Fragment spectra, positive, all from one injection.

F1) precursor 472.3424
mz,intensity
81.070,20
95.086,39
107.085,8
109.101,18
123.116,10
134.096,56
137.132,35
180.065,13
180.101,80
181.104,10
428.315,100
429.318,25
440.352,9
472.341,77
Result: Fragments: 428.315 C27H42NO3+, 180.101 C10H14NO2+, 134.096 C9H12N+, 95.086 C7H11+. Composition C29H46NO4+; not identified further. Estimated probability 0.96. Retention 911 s.

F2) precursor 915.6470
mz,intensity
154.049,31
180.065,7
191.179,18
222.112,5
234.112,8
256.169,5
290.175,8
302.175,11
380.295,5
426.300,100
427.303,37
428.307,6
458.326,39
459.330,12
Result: Main product ions: 458.326 C28H44NO4+, 426.300 C27H40NO3+, 302.175 C18H24NO3+, 234.112 C13H16NO3+, 191.179 C14H23+, 154.049 C7H8NO3+. Composition C56H87N2O8+; not identified further. Estimated probability 0.94. Retention 917 s.

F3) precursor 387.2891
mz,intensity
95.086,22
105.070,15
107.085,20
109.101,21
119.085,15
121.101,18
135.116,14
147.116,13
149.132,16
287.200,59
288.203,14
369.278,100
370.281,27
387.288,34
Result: Assigned ions: 369.278 C25H37O2+, 287.200 C19H27O2+, 109.101 C8H13+, 95.086 C7H11+. Composition C25H39O3+; not identified further. Estimated probability 1.00. Retention 910 s.

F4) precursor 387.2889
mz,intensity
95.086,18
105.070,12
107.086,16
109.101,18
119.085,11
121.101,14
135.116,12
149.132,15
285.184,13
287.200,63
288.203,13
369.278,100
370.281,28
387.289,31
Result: Assigned ions: 369.278 C25H37O2+, 287.200 C19H27O2+, 149.132 C11H17+, 109.101 C8H13+, 107.086 C8H11+, 95.086 C7H11+. Composition C25H39O3+; not identified further. Estimated probability 0.99. Retention 912 s.

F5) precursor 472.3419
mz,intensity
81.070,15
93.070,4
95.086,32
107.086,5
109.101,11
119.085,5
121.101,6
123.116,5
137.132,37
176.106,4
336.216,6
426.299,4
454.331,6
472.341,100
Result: Fragment formulas: 336.216 C19H30NO4+, 109.101 C8H13+, 95.086 C7H11+, 81.070 C6H9+. Composition C29H46NO4+; not identified further. Estimated probability 1.00. Retention 922 s.

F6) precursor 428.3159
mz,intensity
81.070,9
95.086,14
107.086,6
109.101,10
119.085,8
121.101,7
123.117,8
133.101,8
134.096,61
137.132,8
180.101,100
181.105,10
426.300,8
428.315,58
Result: Main product ions: 180.101 C10H14NO2+, 134.096 C9H12N+, 95.086 C7H11+. Composition C27H42NO3+; not identified further. Estimated probability 1.00. Retention 909 s.

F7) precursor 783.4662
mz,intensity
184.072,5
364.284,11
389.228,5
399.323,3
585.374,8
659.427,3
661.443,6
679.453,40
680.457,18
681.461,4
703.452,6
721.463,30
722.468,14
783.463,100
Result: Not annotated. Retention 904 s.

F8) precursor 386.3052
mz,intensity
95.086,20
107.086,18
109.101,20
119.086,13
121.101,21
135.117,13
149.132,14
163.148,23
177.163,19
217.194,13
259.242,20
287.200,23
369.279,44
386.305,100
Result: Main product ions: 369.279 C25H37O2+, 287.200 C19H27O2+, 163.148 C12H19+. Composition C25H40NO2+; not identified further. Estimated probability 0.99. Retention 925 s.

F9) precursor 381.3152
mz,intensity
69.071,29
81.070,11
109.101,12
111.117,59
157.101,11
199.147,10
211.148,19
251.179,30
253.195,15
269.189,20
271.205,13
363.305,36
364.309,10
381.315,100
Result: Assigned ions: 363.305 C27H39+, 269.189 C19H25O+, 251.179 C19H23+, 211.148 C16H19+, 111.117 C8H15+, 69.071 C5H9+. Composition C27H41O+; not identified further. Class: Steroids and steroid derivatives. Estimated probability 1.00. Retention 926 s.

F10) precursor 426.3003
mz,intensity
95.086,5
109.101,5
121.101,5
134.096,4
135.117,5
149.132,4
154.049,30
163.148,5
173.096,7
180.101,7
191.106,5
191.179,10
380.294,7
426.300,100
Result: Assigned ions: 191.179 C14H23+, 154.049 C7H8NO3+. Composition C27H40NO3+; not identified further. Estimated probability 0.96. Retention 915 s.

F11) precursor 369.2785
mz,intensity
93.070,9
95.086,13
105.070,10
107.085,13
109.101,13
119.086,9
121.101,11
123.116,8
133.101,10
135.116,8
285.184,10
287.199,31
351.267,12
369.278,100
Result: Fragments: 287.199 C19H27O2+, 109.101 C8H13+, 107.085 C8H11+, 95.086 C7H11+. Composition C25H37O2+; not identified further. Estimated probability 1.00. Retention 910 s.

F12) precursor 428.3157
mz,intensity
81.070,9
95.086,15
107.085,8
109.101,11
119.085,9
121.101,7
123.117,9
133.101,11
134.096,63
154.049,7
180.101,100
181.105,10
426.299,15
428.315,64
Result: Main product ions: 180.101 C10H14NO2+, 134.096 C9H12N+. Composition C27H42NO3+; not identified further. Estimated probability 1.00. Retention 910 s.

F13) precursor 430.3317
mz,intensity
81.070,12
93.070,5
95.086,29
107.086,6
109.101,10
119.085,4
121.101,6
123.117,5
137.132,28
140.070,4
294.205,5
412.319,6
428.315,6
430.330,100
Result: Composition C27H44NO3+; not identified further. Estimated probability 1.00. Retention 902 s.

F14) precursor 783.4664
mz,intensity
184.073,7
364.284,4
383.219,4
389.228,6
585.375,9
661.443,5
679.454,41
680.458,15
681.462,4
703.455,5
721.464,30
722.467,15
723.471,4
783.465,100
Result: Unassigned. Retention 907 s.

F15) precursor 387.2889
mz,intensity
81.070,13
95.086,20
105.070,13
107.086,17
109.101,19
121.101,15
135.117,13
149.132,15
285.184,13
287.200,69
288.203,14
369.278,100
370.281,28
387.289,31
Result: Main product ions: 369.278 C25H37O2+, 287.200 C19H27O2+, 109.101 C8H13+, 95.086 C7H11+. Composition C25H39O3+; not identified further. Estimated probability 1.00. Retention 913 s.

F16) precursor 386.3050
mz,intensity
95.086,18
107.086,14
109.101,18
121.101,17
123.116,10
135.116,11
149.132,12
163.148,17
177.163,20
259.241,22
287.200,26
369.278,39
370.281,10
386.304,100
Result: Peaks explained: 369.278 C25H37O2+, 287.200 C19H27O2+, 259.241 C19H31+. Tentative composition C25H40NO2+. Estimated probability 0.89. Retention 924 s.

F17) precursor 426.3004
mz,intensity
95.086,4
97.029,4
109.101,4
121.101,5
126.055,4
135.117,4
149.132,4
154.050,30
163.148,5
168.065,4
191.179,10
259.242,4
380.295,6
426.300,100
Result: Composition C27H40NO3+; not identified further. Estimated probability 0.96. Retention 917 s.

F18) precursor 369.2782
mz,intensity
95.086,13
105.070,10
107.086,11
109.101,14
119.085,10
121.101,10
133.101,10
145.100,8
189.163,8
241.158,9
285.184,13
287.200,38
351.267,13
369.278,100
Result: Assigned ions: 287.200 C19H27O2+, 285.184 C19H25O2+, 109.101 C8H13+. Composition C25H37O2+; not identified further. Estimated probability 1.00. Retention 912 s.

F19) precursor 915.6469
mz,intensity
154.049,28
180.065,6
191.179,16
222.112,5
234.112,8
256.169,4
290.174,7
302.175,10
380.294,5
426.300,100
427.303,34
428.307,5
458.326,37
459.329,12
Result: Main product ions: 458.326 C28H44NO4+, 426.300 C27H40NO3+, 302.175 C18H24NO3+, 234.112 C13H16NO3+, 191.179 C14H23+, 154.049 C7H8NO3+. Composition C56H87N2O8+; not identified further. Estimated probability 0.94. Retention 919 s.

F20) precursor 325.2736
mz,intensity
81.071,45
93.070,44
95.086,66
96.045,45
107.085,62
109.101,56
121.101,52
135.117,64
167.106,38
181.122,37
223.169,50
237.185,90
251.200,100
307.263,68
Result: Fragments: 251.200 C16H27O2+, 237.185 C15H25O2+. Composition C20H37O3+; not identified further. Estimated probability 1.00. Retention 916 s.

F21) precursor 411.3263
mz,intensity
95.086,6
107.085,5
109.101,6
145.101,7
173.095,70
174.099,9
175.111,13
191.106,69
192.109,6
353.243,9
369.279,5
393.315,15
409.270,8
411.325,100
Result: Composition C28H43O2+; not identified further. Class: Steroids and steroid derivatives. Estimated probability 1.00. Retention 902 s.

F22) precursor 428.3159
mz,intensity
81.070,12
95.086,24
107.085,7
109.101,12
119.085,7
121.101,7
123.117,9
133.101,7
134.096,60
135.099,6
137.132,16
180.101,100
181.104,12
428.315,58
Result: Assigned ions: 180.101 C10H14NO2+, 134.096 C9H12N+, 95.086 C7H11+, 81.070 C6H9+. C27H42NO3+; most likely C27H41NO3 as [M+H]+. No structure assigned. Class: Macrolide lactams. Estimated probability 0.96. Retention 907 s.
Chance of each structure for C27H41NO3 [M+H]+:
C=CCCCC1CC(C)CCC(C)CC(C)C(=O)N(C)C(Cc2ccccc2)C(=O)O1 16%
not listed 84%

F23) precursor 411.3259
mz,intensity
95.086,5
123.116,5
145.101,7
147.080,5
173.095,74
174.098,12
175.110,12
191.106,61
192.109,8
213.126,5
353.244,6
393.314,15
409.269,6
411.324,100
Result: Main product ions: 393.314 C28H41O+, 191.106 C12H15O2+, 175.110 C12H15O+, 173.095 C12H13O+. Composition C28H43O2+; not identified further. Class: Steroids and steroid derivatives. Estimated probability 1.00. Retention 906 s.

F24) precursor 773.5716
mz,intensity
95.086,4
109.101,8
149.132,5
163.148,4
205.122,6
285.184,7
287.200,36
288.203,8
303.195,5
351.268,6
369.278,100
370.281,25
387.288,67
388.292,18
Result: Peaks explained: 387.288 C25H39O3+, 369.278 C25H37O2+. Composition C50H77O6+; not identified further. Estimated probability 0.99. Retention 914 s.

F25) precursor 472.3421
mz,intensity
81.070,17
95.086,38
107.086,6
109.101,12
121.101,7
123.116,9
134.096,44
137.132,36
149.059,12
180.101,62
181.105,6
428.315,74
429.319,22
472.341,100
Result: Peaks explained: 428.315 C27H42NO3+, 180.101 C10H14NO2+, 134.096 C9H12N+, 95.086 C7H11+. Composition C29H46NO4+; not identified further. Estimated probability 0.96. Retention 907 s.

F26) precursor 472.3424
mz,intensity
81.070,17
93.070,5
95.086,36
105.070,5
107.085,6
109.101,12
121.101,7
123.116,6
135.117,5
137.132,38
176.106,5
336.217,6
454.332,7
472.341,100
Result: Fragments: 454.332 C29H44NO3+, 109.101 C8H13+, 95.086 C7H11+, 81.070 C6H9+. Composition C29H46NO4+; not identified further. Estimated probability 1.00. Retention 924 s.

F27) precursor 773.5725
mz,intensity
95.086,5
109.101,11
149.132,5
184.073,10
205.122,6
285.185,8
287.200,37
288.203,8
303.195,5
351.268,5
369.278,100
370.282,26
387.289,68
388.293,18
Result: Fragments: 387.289 C25H39O3+, 369.278 C25H37O2+, 287.200 C19H27O2+, 109.101 C8H13+. Composition C50H77O6+; not identified further. Estimated probability 0.99. Retention 916 s.

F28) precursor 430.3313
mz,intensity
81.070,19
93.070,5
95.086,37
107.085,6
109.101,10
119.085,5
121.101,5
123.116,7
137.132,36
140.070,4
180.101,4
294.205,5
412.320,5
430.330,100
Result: Assigned ions: 95.086 C7H11+, 81.070 C6H9+. Composition C27H44NO3+; not identified further. Estimated probability 1.00. Retention 903 s.

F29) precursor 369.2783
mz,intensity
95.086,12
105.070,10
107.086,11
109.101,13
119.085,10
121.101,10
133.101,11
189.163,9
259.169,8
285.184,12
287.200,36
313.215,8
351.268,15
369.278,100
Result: Fragment formulas: 351.268 C25H35O+, 287.200 C19H27O2+, 285.184 C19H25O2+, 109.101 C8H13+, 107.086 C8H11+, 95.086 C7H11+. Composition C25H37O2+; not identified further. Estimated probability 1.00. Retention 914 s.

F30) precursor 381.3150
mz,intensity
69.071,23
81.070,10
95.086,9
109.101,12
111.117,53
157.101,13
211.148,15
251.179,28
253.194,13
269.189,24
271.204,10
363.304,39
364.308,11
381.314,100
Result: Fragments: 363.304 C27H39+, 269.189 C19H25O+, 251.179 C19H23+, 211.148 C16H19+, 111.117 C8H15+, 69.071 C5H9+. Composition C27H41O+; not identified further. Class: Steroids and steroid derivatives. Estimated probability 1.00. Retention 922 s.

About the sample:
Source: Tethya (sponge)
Study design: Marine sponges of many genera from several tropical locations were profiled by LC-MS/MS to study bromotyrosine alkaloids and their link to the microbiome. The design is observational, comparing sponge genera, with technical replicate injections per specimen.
Preparation in this study: Freeze-dried sponge tissue extracted in dichloromethane-methanol 1:1, resuspended in methanol; C18 reversed-phase UPLC, Bruker ImpactII Qq-TOF, positive ESI, data-dependent MS/MS.
Method: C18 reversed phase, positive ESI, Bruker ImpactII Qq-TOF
Material: frozen sponge tissue
Setting: Solomon Islands
Extract: dichloromethane-methanol (1:1)
Data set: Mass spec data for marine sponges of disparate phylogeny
